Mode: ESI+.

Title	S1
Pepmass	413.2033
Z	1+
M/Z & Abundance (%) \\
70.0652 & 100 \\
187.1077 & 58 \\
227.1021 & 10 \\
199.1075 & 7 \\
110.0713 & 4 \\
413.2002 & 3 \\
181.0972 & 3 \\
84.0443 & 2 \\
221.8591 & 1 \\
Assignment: Likely formula C18H28N4O7 ([M+H]+, ion C18H29N4O7+). Likely class: Polypeptides. Retention time: 70 s.
Assigned peaks: 70.0652 C4H8N+ | 110.0713 C5H8N3+ | 187.1077 C8H15N2O3+ | 199.1075 C9H15N2O3+ | 227.1021 C10H15N2O4+ | 413.2002 C18H29N4O7+ (precursor)
Candidates for C18H28N4O7 [M+H]+, with the chance of each: CC(NC(=O)C1CCCN1C(=O)C(CCC(=O)O)NC(=O)C1CCCN1)C(=O)O (in silico): 0.20 | none of these: 0.80

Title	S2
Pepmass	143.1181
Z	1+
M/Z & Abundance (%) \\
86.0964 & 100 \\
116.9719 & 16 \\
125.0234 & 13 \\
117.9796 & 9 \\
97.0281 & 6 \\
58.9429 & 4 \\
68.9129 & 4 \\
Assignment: Ion formula C7H15N2O+; adduct and structure open. Retention time: 141 s.
Assigned peaks: 86.0964 C5H12N+ loss of C2H3NO

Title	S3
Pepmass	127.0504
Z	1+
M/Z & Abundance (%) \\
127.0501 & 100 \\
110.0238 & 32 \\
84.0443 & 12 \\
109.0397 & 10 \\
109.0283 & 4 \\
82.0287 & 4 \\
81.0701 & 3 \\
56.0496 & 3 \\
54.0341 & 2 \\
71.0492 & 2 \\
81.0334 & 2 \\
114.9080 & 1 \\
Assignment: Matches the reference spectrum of Thymine. Formula C5H6N2O2, ion [M+H]+, structure Cc1cnc(O)nc1O. (Diazines). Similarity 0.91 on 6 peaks. Retention time: 79 s.
Assigned peaks: 54.0341 C3H4N+ loss of C2H3NO2 | 56.0496 C3H6N+ loss of C2HNO2 | 82.0287 C4H4NO+ loss of CH3NO | 84.0443 C4H6NO+ loss of HNCO | 109.0397 C5H5N2O+ loss of H2O | 110.0238 C5H4NO2+ loss of NH3 | 127.0501 C5H7N2O2+ (precursor)

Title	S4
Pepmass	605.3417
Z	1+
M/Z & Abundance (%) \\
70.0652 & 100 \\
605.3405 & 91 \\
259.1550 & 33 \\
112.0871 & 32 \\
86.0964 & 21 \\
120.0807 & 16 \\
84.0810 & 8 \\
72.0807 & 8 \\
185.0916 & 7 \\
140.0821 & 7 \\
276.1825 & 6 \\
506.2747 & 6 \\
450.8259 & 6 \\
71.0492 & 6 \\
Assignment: Likely formula C28H44N8O7 ([M+H]+, ion C28H45N8O7+). Likely class: Polypeptides. Retention time: 228 s.
Assigned peaks: 70.0652 C4H8N+ | 71.0492 C4H7O+ | 72.0807 C4H10N+ | 84.0810 C5H10N+ | 86.0964 C5H12N+ | 112.0871 C5H10N3+ | 120.0807 C8H10N+ | 140.0821 C6H10N3O+ | 185.0916 C8H13N2O3+ | 276.1825 C14H22N5O+ | 605.3405 C28H45N8O7+ (precursor)
Candidates for C28H44N8O7 [M+H]+, with the chance of each: CC(C)C(NC(=O)C(CO)NC(=O)C1CCCN1C(=O)C(Cc1ccccc1)NC(=O)C(N)CCCNC(=N)N)C(=O)O (in silico): 0.21 | none of these: 0.79

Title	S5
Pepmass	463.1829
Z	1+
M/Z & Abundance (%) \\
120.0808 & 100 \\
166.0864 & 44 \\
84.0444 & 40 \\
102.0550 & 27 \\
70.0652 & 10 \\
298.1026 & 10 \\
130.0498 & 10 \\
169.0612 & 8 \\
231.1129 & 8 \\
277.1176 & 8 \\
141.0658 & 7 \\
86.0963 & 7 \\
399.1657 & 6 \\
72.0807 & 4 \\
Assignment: Likely formula C21H26N4O8 ([M+H]+, ion C21H27N4O8+). Retention time: 233 s.
Assigned peaks: 70.0652 C4H8N+ | 84.0444 C4H6NO+ | 86.0963 C5H12N+ | 102.0550 C4H8NO2+ | 120.0808 C8H10N+ | 130.0498 C5H8NO3+ | 141.0658 C6H9N2O2+ | 166.0864 C9H12NO2+ | 169.0612 C7H9N2O3+ | 231.1129 C13H15N2O2+ | 277.1176 C14H17N2O4+ | 298.1026 C12H16N3O6+ | 399.1657 C20H23N4O5+ loss of CH2O2 + H2O
Candidates, with the chance of each: O=C(O)CCC(NC(=O)CNC(=O)C1CCC(=O)N1)C(=O)NC(Cc1ccccc1)C(=O)O as [M+H]+ (in silico): 0.17 | NCC(=O)NC(CCC(=O)O)C(=O)NC(CCC(=O)O)C(=O)NC(Cc1ccccc1)C(=O)O as [M+H-H2O]+ (in silico): 0.03 | none of these: 0.80

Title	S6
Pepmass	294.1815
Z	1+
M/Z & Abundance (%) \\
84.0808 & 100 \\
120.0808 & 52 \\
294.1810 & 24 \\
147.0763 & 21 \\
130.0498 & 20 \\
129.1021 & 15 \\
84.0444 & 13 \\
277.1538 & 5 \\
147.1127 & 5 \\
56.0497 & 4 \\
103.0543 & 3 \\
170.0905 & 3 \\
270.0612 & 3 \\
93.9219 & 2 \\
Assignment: Ion formula C15H24N3O3+; adduct and structure open. Likely class: Carboxylic acids and derivatives. Retention time: 73 s.
Assigned peaks: 84.0444 C4H6NO+ | 84.0808 C5H10N+ | 120.0808 C8H10N+ | 129.1021 C6H13N2O+ | 130.0498 C5H8NO3+ | 147.0763 C5H11N2O3+ | 147.1127 C6H15N2O2+ | 277.1538 C15H21N2O3+ loss of NH3 | 294.1810 C15H24N3O3+ (precursor)

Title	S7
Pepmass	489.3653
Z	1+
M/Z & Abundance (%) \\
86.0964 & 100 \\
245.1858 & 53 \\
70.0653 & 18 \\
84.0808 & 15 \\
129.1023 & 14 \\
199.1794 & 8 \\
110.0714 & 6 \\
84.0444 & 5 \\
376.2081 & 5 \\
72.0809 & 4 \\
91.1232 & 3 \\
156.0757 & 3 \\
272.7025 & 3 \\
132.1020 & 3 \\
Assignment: Ion formula C24H49N4O6+; adduct and structure open. Likely class: Carboxylic acids and derivatives. Retention time: 219 s.
Assigned peaks: 70.0653 C4H8N+ | 84.0444 C4H6NO+ | 84.0808 C5H10N+ | 86.0964 C5H12N+ | 110.0714 C5H8N3+ | 129.1023 C6H13N2O+ | 245.1858 C12H25N2O3+

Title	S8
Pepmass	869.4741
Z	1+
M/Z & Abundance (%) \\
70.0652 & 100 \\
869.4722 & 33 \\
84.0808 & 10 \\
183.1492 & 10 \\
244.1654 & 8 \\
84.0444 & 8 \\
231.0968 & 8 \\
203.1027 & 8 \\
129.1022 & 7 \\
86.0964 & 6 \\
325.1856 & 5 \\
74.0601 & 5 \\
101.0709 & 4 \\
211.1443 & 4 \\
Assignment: Ion formula C38H65N10O13+; adduct and structure open. Likely class: Polypeptides. Retention time: 199 s.
Assigned peaks: 70.0652 C4H8N+ | 74.0601 C3H8NO+ | 84.0444 C4H6NO+ | 84.0808 C5H10N+ | 86.0964 C5H12N+ | 101.0709 C4H9N2O+ | 129.1022 C6H13N2O+ | 183.1492 C10H19N2O+ | 203.1027 C8H15N2O4+ | 211.1443 C11H19N2O2+ | 231.0968 C9H15N2O5+ | 244.1654 C11H22N3O3+ | 869.4722 C38H65N10O13+ (precursor)

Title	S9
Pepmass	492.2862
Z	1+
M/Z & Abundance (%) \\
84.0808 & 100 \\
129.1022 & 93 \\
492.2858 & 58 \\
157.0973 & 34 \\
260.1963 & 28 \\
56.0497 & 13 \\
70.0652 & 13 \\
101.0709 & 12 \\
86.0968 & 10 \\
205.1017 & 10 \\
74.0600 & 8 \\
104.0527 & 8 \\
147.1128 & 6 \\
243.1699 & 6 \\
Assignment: Likely formula C21H41N5O6S ([M+H]+, ion C21H42N5O6S+). Likely class: Polypeptides. Retention time: 209 s.
Assigned peaks: 56.0497 C3H6N+ | 70.0652 C4H8N+ | 74.0600 C3H8NO+ | 84.0808 C5H10N+ | 86.0968 C5H12N+ | 101.0709 C4H9N2O+ | 104.0527 C4H10NS+ | 129.1022 C6H13N2O+ | 147.1128 C6H15N2O2+ | 157.0973 C7H13N2O2+ | 205.1017 C16H13+ | 243.1699 C12H23N2O3+ | 260.1963 C12H26N3O3+ | 492.2858 C21H42N5O6S+ (precursor)
Candidates for C21H41N5O6S [M+H]+, with the chance of each: CSCCC(NC(=O)C(N)C(C)O)C(=O)NC(CCCCN)C(=O)NC(CC(C)C)C(=O)O (in silico): 0.07 | CCC(C)C(NC(=O)C(CCCCN)NC(=O)C(CCSC)NC(=O)C(N)C(C)O)C(=O)O (in silico): 0.03 | none of these: 0.90

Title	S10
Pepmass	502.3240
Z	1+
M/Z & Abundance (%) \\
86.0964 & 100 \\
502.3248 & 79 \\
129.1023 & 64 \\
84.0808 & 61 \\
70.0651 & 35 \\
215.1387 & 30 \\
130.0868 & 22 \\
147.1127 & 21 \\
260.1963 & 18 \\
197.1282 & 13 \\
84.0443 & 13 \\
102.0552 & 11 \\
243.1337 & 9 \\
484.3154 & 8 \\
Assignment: Likely formula C23H43N5O7 ([M+H]+, ion C23H44N5O7+). Likely class: Polypeptides. Retention time: 201 s.
Assigned peaks: 70.0651 C4H8N+ | 84.0443 C4H6NO+ | 84.0808 C5H10N+ | 86.0964 C5H12N+ | 102.0552 C4H8NO2+ | 129.1023 C6H13N2O+ | 130.0868 C6H12NO2+ | 147.1127 C6H15N2O2+ | 197.1282 C10H17N2O2+ | 215.1387 C10H19N2O3+ | 243.1337 C11H19N2O4+ | 260.1963 C12H26N3O3+ | 502.3248 C23H44N5O7+ (precursor)

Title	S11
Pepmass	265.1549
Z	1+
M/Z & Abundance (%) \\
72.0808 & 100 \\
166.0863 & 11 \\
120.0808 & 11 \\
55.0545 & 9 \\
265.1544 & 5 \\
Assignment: Ion formula C14H21N2O3+; adduct and structure open. Likely class: Carboxylic acids and derivatives. May be an in-source fragment. Retention time: 214 s.
Assigned peaks: 55.0545 C4H7+ | 72.0808 C4H10N+ | 120.0808 C8H10N+ | 166.0863 C9H12NO2+ loss of C5H9NO | 265.1544 C14H21N2O3+ (precursor)

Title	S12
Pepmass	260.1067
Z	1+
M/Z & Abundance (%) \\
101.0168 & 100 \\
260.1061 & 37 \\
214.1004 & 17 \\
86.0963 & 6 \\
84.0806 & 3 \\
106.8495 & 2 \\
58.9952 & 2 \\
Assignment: Formula C10H17N3O3S ([M+H]+), rings plus double bonds: 4. No structure assigned. Retention time: 190 s.
Assigned peaks: 86.0963 C5H12N+ | 101.0168 C3H5N2S+ | 214.1004 C9H16N3OS+ loss of CH2O2 | 260.1061 C10H18N3O3S+ (precursor)

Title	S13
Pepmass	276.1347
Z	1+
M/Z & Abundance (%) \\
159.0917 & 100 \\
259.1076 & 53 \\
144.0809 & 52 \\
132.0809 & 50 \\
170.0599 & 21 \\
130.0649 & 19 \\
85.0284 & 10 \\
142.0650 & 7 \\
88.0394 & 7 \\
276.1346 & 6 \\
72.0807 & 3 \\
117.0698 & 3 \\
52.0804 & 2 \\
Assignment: Ion formula C14H18N3O3+; adduct and structure open. Likely class: Carboxylic acids and derivatives. Retention time: 185 s.
Assigned peaks: 85.0284 C4H5O2+ | 88.0394 C3H6NO2+ | 130.0649 C9H8N+ | 132.0809 C9H10N+ | 142.0650 C10H8N+ | 144.0809 C10H10N+ | 159.0917 C10H11N2+ | 170.0599 C11H8NO+ | 259.1076 C14H15N2O3+ loss of NH3 | 276.1346 C14H18N3O3+ (precursor)

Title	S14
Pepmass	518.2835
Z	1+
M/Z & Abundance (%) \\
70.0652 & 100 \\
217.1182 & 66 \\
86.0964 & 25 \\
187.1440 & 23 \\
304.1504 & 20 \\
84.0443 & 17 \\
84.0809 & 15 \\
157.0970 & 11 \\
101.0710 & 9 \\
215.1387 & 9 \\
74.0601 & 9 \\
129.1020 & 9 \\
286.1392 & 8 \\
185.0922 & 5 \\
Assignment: Likely formula C22H39N5O9 ([M+H]+, ion C22H40N5O9+). Likely class: Polypeptides. Retention time: 197 s.
Assigned peaks: 70.0652 C4H8N+ | 74.0601 C3H8NO+ | 84.0443 C4H6NO+ | 84.0809 C5H10N+ | 86.0964 C5H12N+ | 101.0710 C4H9N2O+ | 129.1020 C6H13N2O+ | 157.0970 C7H13N2O2+ | 185.0922 C8H13N2O3+ | 187.1440 C9H19N2O2+ | 215.1387 C10H19N2O3+ | 217.1182 C9H17N2O4+ | 286.1392 C12H20N3O5+ | 304.1504 C12H22N3O6+
Candidates for C22H39N5O9 [M+H]+, with the chance of each: CC(C)CC(NC(=O)C(N)C(C)O)C(=O)NC(CO)C(=O)N1CCCC1C(=O)NC(C(=O)O)C(C)O (in silico): 0.16 | none of these: 0.84

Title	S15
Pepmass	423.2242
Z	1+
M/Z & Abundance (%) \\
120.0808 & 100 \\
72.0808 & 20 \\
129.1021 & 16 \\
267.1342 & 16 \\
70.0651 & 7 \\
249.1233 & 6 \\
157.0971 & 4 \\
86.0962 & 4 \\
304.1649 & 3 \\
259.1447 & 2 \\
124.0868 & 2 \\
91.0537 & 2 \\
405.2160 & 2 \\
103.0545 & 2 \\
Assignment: Likely formula C20H30N4O6 ([M+H]+, ion C20H31N4O6+). Likely class: Polypeptides. Retention time: 225 s.
Assigned peaks: 70.0651 C4H8N+ | 72.0808 C4H10N+ | 120.0808 C8H10N+ | 129.1021 C6H13N2O+ | 157.0971 C7H13N2O2+ | 249.1233 C13H17N2O3+ | 267.1342 C13H19N2O4+
Candidates for C20H30N4O6 [M+H]+, with the chance of each: CC(C)C(NC(=O)CN)C(=O)NC(Cc1ccccc1)C(=O)NC(C(=O)O)C(C)O (in silico): 0.17 | none of these: 0.83

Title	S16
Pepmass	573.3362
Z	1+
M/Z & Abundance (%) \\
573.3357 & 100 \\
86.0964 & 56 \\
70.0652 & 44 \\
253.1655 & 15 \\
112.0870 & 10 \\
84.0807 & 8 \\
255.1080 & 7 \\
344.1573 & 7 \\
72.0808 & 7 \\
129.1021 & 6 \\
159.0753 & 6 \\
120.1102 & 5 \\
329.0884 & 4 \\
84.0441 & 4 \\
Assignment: Likely formula C24H44N8O8 ([M+H]+, ion C24H45N8O8+). Likely class: Carboxylic acids and derivatives. Retention time: 189 s.
Assigned peaks: 70.0652 C4H8N+ | 72.0808 C4H10N+ | 84.0441 C4H6NO+ | 84.0807 C5H10N+ | 86.0964 C5H12N+ | 112.0870 C5H10N3+ | 129.1021 C6H13N2O+ | 344.1573 C13H22N5O6+ | 573.3357 C24H45N8O8+ (precursor)
Candidates for C24H44N8O8 [M+H]+, with the chance of each: CCC(C)C(N)C(=O)NC(CCCNC(=N)N)C(=O)NC(CC(=O)O)C(=O)NC(C)C(=O)NC(C(=O)O)C(C)C (in silico): 0.19 | none of these: 0.81

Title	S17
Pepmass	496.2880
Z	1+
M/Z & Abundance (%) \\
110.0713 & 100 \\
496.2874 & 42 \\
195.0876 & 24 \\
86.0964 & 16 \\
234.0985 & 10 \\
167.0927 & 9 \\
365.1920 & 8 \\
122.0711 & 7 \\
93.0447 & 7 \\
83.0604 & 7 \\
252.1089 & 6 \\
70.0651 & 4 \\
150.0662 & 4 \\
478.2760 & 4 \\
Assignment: Likely formula C22H37N7O6 ([M+H]+, ion C22H38N7O6+). Likely class: Polypeptides. Retention time: 219 s.
Assigned peaks: 83.0604 C4H7N2+ | 86.0964 C5H12N+ | 93.0447 C5H5N2+ | 110.0713 C5H8N3+ | 122.0711 C6H8N3+ | 167.0927 C7H11N4O+ | 195.0876 C8H11N4O2+ | 234.0985 C10H12N5O2+ | 252.1089 C10H14N5O3+ | 365.1920 C16H25N6O4+ | 496.2874 C22H38N7O6+ (precursor)

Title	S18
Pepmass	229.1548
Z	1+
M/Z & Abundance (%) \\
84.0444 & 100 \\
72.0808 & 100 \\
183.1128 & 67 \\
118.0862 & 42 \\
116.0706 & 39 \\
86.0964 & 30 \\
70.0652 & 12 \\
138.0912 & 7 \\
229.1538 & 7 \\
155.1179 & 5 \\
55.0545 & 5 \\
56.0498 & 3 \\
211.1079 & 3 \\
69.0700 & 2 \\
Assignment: Likely formula C11H20N2O3 ([M+H]+, ion C11H21N2O3+). Likely class: Carboxylic acids and derivatives. Retention time: 189 s.
Assigned peaks: 55.0545 C4H7+ | 70.0652 C4H8N+ | 72.0808 C4H10N+ | 84.0444 C4H6NO+ | 86.0964 C5H12N+ | 116.0706 C5H10NO2+ | 118.0862 C5H12NO2+ | 138.0912 C8H12NO+ loss of C3H9NO2 | 155.1179 C8H15N2O+ loss of C3H6O2 | 183.1128 C9H15N2O2+ loss of C2H6O | 229.1538 C11H21N2O3+ (precursor)

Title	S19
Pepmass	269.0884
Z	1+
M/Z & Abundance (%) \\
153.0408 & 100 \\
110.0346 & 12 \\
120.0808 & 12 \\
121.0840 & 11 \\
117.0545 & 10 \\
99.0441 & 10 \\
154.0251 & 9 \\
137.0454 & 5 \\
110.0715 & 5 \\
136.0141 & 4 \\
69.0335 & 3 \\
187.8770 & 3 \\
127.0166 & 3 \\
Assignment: Likely formula C10H12N4O5 ([M+H]+, ion C10H13N4O5+). Likely class: Purine nucleosides. Retention time: 83 s.
Assigned peaks: 99.0441 C5H7O2+ | 110.0346 C4H4N3O+ | 110.0715 C5H8N3+ | 117.0545 C5H9O3+ | 120.0808 C8H10N+ | 137.0454 C5H5N4O+ | 153.0408 C5H5N4O2+ | 154.0251 C5H4N3O3+
Candidates for C10H12N4O5 [M+H]+, with the chance of each: O=c1[nH]c(=O)c2ncn(C3CC(O)C(CO)O3)c2[nH]1: 0.06 | xanthosine, O=c1nc(O)c2c(ncn2C2CC(O)C(CO)O2)[nH]1: 0.04 | none of these: 0.90

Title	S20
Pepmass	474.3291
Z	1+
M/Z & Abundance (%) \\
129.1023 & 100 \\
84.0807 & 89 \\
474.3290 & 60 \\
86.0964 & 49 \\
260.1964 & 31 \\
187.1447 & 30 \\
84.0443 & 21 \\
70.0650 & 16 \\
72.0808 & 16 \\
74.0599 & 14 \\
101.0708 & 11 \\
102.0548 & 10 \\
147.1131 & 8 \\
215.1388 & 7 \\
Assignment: Ion formula C22H44N5O6+; adduct and structure open. Retention time: 224 s.
Assigned peaks: 70.0650 C4H8N+ | 72.0808 C4H10N+ | 74.0599 C3H8NO+ | 84.0443 C4H6NO+ | 84.0807 C5H10N+ | 86.0964 C5H12N+ | 101.0708 C4H9N2O+ | 102.0548 C4H8NO2+ | 129.1023 C6H13N2O+ | 147.1131 C6H15N2O2+ | 187.1447 C9H19N2O2+ | 215.1388 C10H19N2O3+ | 260.1964 C12H26N3O3+ | 474.3290 C22H44N5O6+ (precursor)

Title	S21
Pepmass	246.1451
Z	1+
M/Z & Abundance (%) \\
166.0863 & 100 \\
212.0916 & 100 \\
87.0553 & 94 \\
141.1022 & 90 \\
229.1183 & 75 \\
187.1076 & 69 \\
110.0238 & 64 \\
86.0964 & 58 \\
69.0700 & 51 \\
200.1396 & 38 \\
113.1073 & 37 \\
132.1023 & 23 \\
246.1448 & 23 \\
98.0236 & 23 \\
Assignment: Likely formula C10H19N3O4 ([M+H]+, ion C10H20N3O4+). Likely class: Carboxylic acids and derivatives. Retention time: 114 s.
Assigned peaks: 69.0700 C5H9+ | 86.0964 C5H12N+ | 87.0553 C3H7N2O+ | 98.0236 C4H4NO2+ | 110.0238 C5H4NO2+ | 113.1073 C6H13N2+ | 132.1023 C6H14NO2+ | 141.1022 C7H13N2O+ | 166.0863 C9H12NO2+ loss of CH8N2O2 | 187.1076 C8H15N2O3+ loss of C2H5NO | 200.1396 C9H18N3O2+ loss of CH2O2 | 229.1183 C10H17N2O4+ loss of NH3 | 246.1448 C10H20N3O4+ (precursor)
Candidates for C10H19N3O4 [M+H]+, with the chance of each: Asparaginyl-Isoleucine, CCC(C)C(NC(=O)C(N)CC(N)=O)C(=O)O: 0.18 | Asn-Leu, CC(C)CC(NC(=O)C(N)CC(N)=O)C(=O)O: 0.04 | none of these: 0.78

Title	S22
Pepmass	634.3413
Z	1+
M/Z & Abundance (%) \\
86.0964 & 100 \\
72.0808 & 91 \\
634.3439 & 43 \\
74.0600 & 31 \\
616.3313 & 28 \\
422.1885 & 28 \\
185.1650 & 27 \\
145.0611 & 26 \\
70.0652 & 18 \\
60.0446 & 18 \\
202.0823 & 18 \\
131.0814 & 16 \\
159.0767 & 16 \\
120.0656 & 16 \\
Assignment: Likely formula C26H47N7O11 ([M+H]+, ion C26H48N7O11+). Likely class: Polypeptides. Retention time: 188 s.
Assigned peaks: 60.0446 C2H6NO+ | 70.0652 C4H8N+ | 72.0808 C4H10N+ | 74.0600 C3H8NO+ | 86.0964 C5H12N+ | 120.0656 C4H10NO3+ | 131.0814 C5H11N2O2+ | 145.0611 C5H9N2O3+ | 159.0767 C6H11N2O3+ | 185.1650 C10H21N2O+ | 202.0823 C7H12N3O4+ | 422.1885 C15H28N5O9+ | 616.3313 C26H46N7O10+ loss of H2O | 634.3439 C26H48N7O11+ (precursor)

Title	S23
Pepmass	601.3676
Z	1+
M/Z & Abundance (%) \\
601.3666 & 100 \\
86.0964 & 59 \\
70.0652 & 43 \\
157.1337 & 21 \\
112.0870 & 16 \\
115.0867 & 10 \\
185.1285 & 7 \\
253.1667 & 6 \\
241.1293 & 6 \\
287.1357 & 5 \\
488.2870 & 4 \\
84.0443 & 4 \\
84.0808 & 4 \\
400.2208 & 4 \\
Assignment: Likely formula C26H48N8O8 ([M+H]+, ion C26H49N8O8+). Retention time: 210 s.
Assigned peaks: 70.0652 C4H8N+ | 84.0443 C4H6NO+ | 84.0808 C5H10N+ | 86.0964 C5H12N+ | 112.0870 C5H10N3+ | 115.0867 C5H11N2O+ | 157.1337 C8H17N2O+ | 185.1285 C9H17N2O2+ | 241.1293 C10H17N4O3+ | 253.1667 C12H21N4O2+ | 488.2870 C25H38N5O5+ | 601.3666 C26H49N8O8+ (precursor)

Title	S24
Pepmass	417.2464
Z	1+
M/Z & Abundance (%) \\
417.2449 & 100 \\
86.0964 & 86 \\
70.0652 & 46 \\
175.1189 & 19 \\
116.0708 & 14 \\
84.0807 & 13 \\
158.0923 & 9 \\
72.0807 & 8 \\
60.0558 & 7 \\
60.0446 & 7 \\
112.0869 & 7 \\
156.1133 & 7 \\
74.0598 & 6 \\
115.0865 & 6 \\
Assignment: Likely formula C17H32N6O6 ([M+H]+, ion C17H33N6O6+). Likely class: Polypeptides. Retention time: 186 s.
Assigned peaks: 60.0446 C2H6NO+ | 70.0652 C4H8N+ | 72.0807 C4H10N+ | 74.0598 C3H8NO+ | 84.0807 C5H10N+ | 86.0964 C5H12N+ | 112.0869 C5H10N3+ | 115.0865 C5H11N2O+ | 116.0708 C5H10NO2+ | 156.1133 C7H14N3O+ | 158.0923 C6H12N3O2+ | 175.1189 C6H15N4O2+ | 417.2449 C17H33N6O6+ (precursor)

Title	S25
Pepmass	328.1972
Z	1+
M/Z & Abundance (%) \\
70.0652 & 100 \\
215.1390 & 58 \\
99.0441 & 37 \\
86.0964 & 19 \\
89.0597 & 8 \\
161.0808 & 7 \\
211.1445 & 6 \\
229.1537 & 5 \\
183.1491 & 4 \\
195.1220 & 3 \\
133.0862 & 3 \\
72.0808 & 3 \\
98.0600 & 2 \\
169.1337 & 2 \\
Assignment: Ion formula C13H30NO8+; adduct and structure open. Retention time: 221 s.
Assigned peaks: 89.0597 C4H9O2+ | 99.0441 C5H7O2+ | 161.0808 C7H13O4+

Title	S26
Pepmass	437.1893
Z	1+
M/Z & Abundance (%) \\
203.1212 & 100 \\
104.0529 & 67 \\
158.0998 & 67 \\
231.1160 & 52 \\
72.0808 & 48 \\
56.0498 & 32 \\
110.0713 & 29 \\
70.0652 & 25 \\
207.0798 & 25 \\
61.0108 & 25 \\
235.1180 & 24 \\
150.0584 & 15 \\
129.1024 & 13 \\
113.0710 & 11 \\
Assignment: Likely formula C17H32N4O5S2 ([M+H]+, ion C17H33N4O5S2+). Likely class: Polypeptides. Retention time: 225 s.
Assigned peaks: 56.0498 C3H6N+ | 61.0108 C2H5S+ | 70.0652 C4H8N+ | 72.0808 C4H10N+ | 104.0529 C4H10NS+ | 110.0713 C5H8N3+ | 113.0710 C5H9N2O+ | 129.1024 C6H13N2O+ | 150.0584 C5H12NO2S+ | 158.0998 C8H16NS+ | 203.1212 C9H19N2OS+ | 231.1160 C10H19N2O2S+
Candidates for C17H32N4O5S2 [M+H]+, with the chance of each: CSCCC(N)C(=O)NC(C(=O)NCC(=O)NC(CCSC)C(=O)O)C(C)C (in silico): 0.23 | none of these: 0.77

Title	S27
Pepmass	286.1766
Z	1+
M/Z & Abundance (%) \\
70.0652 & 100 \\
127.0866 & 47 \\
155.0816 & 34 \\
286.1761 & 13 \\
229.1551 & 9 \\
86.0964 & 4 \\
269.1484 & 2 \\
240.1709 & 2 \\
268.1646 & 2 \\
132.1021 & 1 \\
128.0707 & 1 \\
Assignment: Ion formula C13H24N3O4+; adduct and structure open. Retention time: 205 s.
Assigned peaks: 70.0652 C4H8N+ | 86.0964 C5H12N+ | 127.0866 C6H11N2O+ | 155.0816 C7H11N2O2+ | 229.1551 C11H21N2O3+ loss of C2H3NO | 286.1761 C13H24N3O4+ (precursor)

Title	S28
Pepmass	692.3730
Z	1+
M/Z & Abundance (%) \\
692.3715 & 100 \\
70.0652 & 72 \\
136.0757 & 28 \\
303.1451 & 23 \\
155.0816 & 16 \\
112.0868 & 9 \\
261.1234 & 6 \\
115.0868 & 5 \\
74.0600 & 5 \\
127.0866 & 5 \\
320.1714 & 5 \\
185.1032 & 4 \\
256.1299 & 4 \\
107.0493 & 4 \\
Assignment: Likely formula C31H49N9O9 ([M+H]+, ion C31H50N9O9+). Likely class: Polypeptides. Retention time: 193 s.
Assigned peaks: 70.0652 C4H8N+ | 74.0600 C3H8NO+ | 107.0493 C7H7O+ | 112.0868 C5H10N3+ | 115.0868 C5H11N2O+ | 127.0866 C6H11N2O+ | 136.0757 C8H10NO+ | 155.0816 C7H11N2O2+ | 185.1032 C7H13N4O2+ | 261.1234 C14H17N2O3+ | 692.3715 C31H50N9O9+ (precursor)
Candidates for C31H49N9O9 [M+H]+, with the chance of each: CC(C)C(NC(=O)C(NC(=O)CNC(=O)C1CCCN1C(=O)C(CCCNC(=N)N)NC(=O)C(N)Cc1ccc(O)cc1)C(C)O)C(=O)O (in silico): 0.14 | none of these: 0.86

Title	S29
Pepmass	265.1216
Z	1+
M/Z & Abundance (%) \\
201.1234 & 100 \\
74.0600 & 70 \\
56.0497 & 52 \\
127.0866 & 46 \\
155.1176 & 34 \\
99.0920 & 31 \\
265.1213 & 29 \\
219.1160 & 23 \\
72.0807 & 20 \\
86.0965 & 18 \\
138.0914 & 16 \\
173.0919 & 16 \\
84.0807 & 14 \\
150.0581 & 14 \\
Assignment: Likely formula C10H20N2O4S ([M+H]+, ion C10H21N2O4S+). Likely class: Carboxylic acids and derivatives. Retention time: 65 s.
Assigned peaks: 56.0497 C3H6N+ | 72.0807 C4H10N+ | 74.0600 C3H8NO+ | 84.0807 C5H10N+ | 86.0965 C5H12N+ | 99.0920 C5H11N2+ | 127.0866 C6H11N2O+ | 138.0914 C8H12NO+ | 150.0581 C5H12NO2S+ | 155.1176 C8H15N2O+ | 173.0919 C7H13N2O3+ loss of C3H8OS | 201.1234 C9H17N2O3+ loss of CH4OS | 219.1160 C9H19N2O2S+ loss of CH2O2 | 265.1213 C10H21N2O4S+ (precursor)
Candidates for C10H20N2O4S [M+H]+, with the chance of each: CC(C)C(NC(=O)C(N)CCS(C)=O)C(=O)O (in silico): 0.08 | CC(C)C(N)C(=O)NC(CC[S+](C)[O-])C(=O)O: 0.03 | none of these: 0.89

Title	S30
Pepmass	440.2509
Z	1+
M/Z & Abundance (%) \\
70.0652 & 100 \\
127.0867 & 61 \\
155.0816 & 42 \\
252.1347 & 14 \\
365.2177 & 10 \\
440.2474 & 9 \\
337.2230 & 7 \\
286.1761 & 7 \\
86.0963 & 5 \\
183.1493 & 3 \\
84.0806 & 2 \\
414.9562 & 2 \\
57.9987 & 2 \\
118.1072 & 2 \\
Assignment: Likely formula C20H33N5O6 ([M+H]+, ion C20H34N5O6+). Likely class: Polypeptides. Retention time: 212 s.
Assigned peaks: 70.0652 C4H8N+ | 86.0963 C5H12N+ | 127.0867 C6H11N2O+ | 155.0816 C7H11N2O2+ | 252.1347 C12H18N3O3+ | 286.1761 C13H24N3O4+ | 337.2230 C17H29N4O3+ | 365.2177 C18H29N4O4+ loss of C2H5NO2 | 440.2474 C20H34N5O6+ (precursor)
Candidates for C20H33N5O6 [M+H]+, with the chance of each: CCC(C)C(NC(=O)C1CCCN1C(=O)C1CCCN1C(=O)CN)C(=O)NCC(=O)O (in silico): 0.08 | CC(C)CC(NC(=O)C1CCCN1C(=O)C1CCCN1C(=O)CN)C(=O)NCC(=O)O (in silico): 0.04 | none of these: 0.88

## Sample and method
Sample origin: Homo sapiens
Instrument: Q Exactive
Treatment: before Trikafta
Clinical group: cystic fibrosis
Dataset: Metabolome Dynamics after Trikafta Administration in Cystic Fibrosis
